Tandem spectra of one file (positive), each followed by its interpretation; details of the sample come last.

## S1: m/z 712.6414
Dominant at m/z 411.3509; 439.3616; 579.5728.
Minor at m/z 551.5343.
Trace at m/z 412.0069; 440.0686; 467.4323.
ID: Composition C43H86NO6+; not identified further. Estimated probability 0.99. Observed at 66.5 min.

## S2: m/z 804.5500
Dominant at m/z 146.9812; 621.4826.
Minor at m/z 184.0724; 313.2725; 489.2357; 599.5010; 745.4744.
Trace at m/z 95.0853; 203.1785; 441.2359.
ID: C44H80NNaO8P+; most likely C44H80NO8P as [M+Na]+. No structure assigned. Estimated probability 0.95. Observed at 49.5 min.

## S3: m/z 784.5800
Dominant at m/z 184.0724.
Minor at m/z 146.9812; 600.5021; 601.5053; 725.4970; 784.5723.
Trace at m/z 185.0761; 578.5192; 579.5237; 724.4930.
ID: Lipid PC 36:3 (C44H82NO8P, [M+H]+); chains and positions are not fixed. Estimated probability 0.96. Observed at 54.9 min.

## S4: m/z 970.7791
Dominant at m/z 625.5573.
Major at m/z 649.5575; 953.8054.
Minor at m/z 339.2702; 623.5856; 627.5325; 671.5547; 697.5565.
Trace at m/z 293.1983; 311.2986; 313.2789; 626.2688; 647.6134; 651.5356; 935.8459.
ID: Composition C63H104NO6+; not identified further. Estimated probability 0.91. Observed at 68.3 min.

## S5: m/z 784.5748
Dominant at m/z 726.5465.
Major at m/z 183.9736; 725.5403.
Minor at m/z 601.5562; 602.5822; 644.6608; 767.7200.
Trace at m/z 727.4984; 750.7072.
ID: Unknown. Observed at 60.3 min.

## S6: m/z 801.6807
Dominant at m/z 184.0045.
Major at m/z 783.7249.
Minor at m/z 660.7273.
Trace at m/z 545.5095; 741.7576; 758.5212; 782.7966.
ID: No annotation. Observed at 63.1 min.

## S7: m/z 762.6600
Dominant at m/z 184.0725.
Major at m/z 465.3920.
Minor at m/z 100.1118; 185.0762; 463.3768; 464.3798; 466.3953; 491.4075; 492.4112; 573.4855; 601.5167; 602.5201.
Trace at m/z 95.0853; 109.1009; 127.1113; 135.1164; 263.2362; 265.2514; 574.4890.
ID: Lipid: TG 44:3 (C47H84O6, [M+NH4]+). Sum composition; the individual chains are not resolved. Observed at 65.2 min.

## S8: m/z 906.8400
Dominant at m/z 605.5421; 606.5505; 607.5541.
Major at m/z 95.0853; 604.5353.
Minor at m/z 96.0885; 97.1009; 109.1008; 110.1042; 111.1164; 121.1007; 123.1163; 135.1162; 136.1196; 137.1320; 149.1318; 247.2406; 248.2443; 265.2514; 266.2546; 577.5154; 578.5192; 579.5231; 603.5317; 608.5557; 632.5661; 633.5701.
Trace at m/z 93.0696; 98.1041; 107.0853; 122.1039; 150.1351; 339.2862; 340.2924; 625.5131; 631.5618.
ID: The ion is best explained as C57H112NO6+. Observed at 71.3 min.

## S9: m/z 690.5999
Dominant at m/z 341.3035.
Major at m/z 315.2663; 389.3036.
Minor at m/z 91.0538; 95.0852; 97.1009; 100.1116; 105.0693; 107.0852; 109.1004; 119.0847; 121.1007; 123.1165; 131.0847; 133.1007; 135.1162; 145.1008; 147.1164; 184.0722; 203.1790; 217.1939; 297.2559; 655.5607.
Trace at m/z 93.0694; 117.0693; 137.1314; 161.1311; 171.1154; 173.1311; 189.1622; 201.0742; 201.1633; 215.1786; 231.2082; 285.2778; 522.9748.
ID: Fragments are those of a diacylglycerol. Mass fits DG 18:0_22:4, C43H76O5, as [M+NH4]+. Double-bond positions are not determined. Observed at 61.0 min.

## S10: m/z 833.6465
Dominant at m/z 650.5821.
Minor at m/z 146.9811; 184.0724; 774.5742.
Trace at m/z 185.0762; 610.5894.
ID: C47H91N2NaO6P+; most likely C47H91N2O6P as [M+Na]+. No structure assigned. Likely class: Sphingolipids. Estimated probability 0.97. Observed at 58.7 min.

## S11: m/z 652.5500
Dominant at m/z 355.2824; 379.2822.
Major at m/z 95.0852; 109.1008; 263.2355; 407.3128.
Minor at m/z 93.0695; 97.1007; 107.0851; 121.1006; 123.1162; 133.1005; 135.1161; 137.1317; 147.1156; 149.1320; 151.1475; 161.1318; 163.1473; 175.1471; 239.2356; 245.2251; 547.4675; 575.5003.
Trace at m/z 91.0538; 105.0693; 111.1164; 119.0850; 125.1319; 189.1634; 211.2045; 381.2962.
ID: Tentative composition C39H74NO6+. Observed at 58.6 min.

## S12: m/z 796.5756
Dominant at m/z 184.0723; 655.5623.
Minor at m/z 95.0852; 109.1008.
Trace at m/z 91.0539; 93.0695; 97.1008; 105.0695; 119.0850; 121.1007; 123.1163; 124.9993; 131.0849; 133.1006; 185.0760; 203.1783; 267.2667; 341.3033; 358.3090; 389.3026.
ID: Composition C45H83NO8P+; not identified further. Estimated probability 0.99. Observed at 56.4 min.

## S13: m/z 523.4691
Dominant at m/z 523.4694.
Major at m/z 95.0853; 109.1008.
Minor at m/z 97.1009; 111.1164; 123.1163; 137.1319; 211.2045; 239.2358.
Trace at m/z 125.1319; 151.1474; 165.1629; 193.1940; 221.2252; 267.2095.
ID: Composition C33H63O4+; not identified further. Estimated probability 0.96. Observed at 55.6 min.

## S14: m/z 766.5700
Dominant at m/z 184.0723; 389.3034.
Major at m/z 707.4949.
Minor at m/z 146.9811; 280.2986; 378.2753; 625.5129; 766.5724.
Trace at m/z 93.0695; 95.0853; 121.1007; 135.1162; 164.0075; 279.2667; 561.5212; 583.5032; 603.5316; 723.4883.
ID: Composition C44H81NO7P+; not identified further. Estimated probability 0.99. Observed at 56.8 min.

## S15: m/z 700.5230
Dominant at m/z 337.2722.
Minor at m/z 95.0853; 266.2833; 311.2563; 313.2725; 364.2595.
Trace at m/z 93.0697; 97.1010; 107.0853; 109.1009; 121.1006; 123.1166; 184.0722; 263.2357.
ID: [M+H]+ of PE O-34:3, C39H74NO7P; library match, given at the level the spectrum supports. Only the total of carbons and double bonds is known. Observed at 53.0 min.

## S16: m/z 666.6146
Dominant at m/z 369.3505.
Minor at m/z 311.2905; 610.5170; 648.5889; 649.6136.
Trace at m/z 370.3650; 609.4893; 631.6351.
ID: cholesteryl ester; CE 18:2; C45H76O2; [M+NH4]+. Double-bond position and branching are not determined. Observed at 71.8 min.

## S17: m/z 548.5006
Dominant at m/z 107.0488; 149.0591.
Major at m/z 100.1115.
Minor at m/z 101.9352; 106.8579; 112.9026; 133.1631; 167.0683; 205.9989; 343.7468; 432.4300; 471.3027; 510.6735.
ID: Composition C35H66NO3+; not identified further. Estimated probability 0.99. Observed at 59.2 min.

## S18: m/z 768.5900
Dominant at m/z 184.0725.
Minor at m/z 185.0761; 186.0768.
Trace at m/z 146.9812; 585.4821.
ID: Lipid PC O-36:4 (C44H82NO7P, [M+H]+); chains and positions are not fixed. Estimated probability 0.92. Observed at 52.4 min.

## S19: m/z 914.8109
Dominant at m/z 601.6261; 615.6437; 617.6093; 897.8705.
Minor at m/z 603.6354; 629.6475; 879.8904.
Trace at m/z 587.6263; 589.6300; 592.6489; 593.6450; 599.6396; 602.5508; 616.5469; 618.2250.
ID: Composition C58H108NO6+; not identified further. Estimated probability 0.95. Observed at 70.3 min.

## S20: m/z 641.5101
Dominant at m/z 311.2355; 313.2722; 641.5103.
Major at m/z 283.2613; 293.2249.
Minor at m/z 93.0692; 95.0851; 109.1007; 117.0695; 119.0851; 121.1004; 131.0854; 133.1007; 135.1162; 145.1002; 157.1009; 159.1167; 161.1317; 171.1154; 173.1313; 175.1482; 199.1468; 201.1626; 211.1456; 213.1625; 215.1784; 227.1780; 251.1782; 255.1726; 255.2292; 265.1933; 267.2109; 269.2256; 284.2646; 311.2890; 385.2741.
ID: Tentative composition C41H69O5+. Observed at 55.6 min.

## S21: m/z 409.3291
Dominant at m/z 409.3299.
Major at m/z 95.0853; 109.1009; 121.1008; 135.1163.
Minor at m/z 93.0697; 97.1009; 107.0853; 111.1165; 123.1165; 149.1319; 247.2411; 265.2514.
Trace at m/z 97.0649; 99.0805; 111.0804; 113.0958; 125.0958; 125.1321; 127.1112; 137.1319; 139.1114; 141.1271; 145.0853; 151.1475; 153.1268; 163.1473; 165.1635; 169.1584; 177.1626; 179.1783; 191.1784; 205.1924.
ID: Composition C25H45O4+; not identified further. Estimated probability 1.00. Observed at 63.3 min.

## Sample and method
Organism or sample type: Mus musculus
Acquired on: LTQ Orbitrap Velos
This injection: material: lung; time: 1 days; method: lipidomics LC-MS/MS positive mode, LTQ Orbitrap Velos
Title: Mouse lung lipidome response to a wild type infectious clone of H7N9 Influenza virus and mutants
Keywords: omics, lipidomics, H7N9
Accession: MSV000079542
